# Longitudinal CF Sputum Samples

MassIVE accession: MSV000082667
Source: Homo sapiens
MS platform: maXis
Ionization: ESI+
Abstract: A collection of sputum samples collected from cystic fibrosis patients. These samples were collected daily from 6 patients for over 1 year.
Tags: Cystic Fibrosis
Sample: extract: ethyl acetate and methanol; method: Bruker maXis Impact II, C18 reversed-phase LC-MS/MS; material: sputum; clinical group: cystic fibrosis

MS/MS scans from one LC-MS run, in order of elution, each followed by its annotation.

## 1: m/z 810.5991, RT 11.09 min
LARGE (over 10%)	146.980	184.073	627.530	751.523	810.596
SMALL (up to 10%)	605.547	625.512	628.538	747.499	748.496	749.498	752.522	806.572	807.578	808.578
Ion formula C44H86NNaO8P+; adduct and structure open. Likely class: Glycerophospholipids.
Peak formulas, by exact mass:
m/z 751.523 C41H77NaO8P+ loss of C3H9N
m/z 810.596 C44H86NNaO8P+ (precursor)

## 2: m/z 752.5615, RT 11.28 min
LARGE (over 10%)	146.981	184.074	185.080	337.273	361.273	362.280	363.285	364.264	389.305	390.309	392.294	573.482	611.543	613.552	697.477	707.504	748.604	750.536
Ion formula C43H79NO7P+; adduct and structure open.
Peak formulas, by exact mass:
m/z 337.273 C21H37O3+
m/z 361.273 C23H37O3+
m/z 362.280 C19H41NO3P+
m/z 389.305 C25H41O3+
m/z 392.294 C27H38NO+
m/z 613.552 C41H73O3+ loss of C2H6NO4P

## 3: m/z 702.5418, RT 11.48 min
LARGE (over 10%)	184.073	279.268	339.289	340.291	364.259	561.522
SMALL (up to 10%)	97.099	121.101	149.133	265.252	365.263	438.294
Ion formula C39H77NO7P+; adduct and structure open.
Peak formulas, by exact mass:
m/z 121.101 C9H13+
m/z 149.133 C11H17+
m/z 265.252 C18H33O+
m/z 279.268 C19H35O+
m/z 339.289 C21H39O3+
m/z 364.259 C18H39NO4P+
m/z 561.522 C37H69O3+ loss of C2H8NO4P

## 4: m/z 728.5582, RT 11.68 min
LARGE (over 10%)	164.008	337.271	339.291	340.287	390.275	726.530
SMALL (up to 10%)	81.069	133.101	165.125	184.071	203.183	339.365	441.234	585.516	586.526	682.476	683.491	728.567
Ion formula C41H79NO7P+; adduct and structure open.
Peak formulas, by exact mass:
m/z 81.069 C6H9+
m/z 133.101 C10H13+
m/z 337.271 C21H37O3+
m/z 339.291 C24H37N+•
m/z 390.275 C20H41NO4P+

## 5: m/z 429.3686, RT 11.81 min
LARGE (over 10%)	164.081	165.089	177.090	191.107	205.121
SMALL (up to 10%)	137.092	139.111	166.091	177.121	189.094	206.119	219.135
No confident match or formula.

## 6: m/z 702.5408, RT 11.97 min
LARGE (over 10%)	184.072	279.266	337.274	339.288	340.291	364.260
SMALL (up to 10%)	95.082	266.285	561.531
Ion formula C39H77NO7P+; adduct and structure open.
Peak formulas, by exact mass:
m/z 279.266 C19H35O+
m/z 339.288 C21H39O3+
m/z 364.260 C18H39NO4P+

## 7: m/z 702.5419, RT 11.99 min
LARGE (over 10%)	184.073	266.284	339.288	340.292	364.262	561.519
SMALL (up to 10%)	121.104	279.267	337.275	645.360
Ion formula C39H77NO7P+; adduct and structure open.
Peak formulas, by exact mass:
m/z 266.284 C18H36N+
m/z 279.267 C19H35O+
m/z 339.288 C21H39O3+
m/z 364.262 C25H34NO+
m/z 561.519 C37H69O3+ loss of C2H8NO4P

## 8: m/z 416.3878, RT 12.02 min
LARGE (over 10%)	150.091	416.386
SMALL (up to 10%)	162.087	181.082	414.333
Ion formula C28H50NO+; adduct and structure open.
Peak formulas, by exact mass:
m/z 150.091 C9H12NO+
m/z 416.386 C28H50NO+ (precursor)
Possible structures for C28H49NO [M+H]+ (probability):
8% Cc1c(N)cc2c(c1C)OC(C)(CCCC(C)CCCC(C)CCCC(C)C)CC2
5% Cc1cc(N)c(C)c2c1OC(C)(CCCC(C)CCCC(C)CCCC(C)C)CC2
4% Cc1cc2c(c(C)c1O)CCC(C)(CCCC(C)CCCC(C)CCCC(C)C)N2
83% none of these
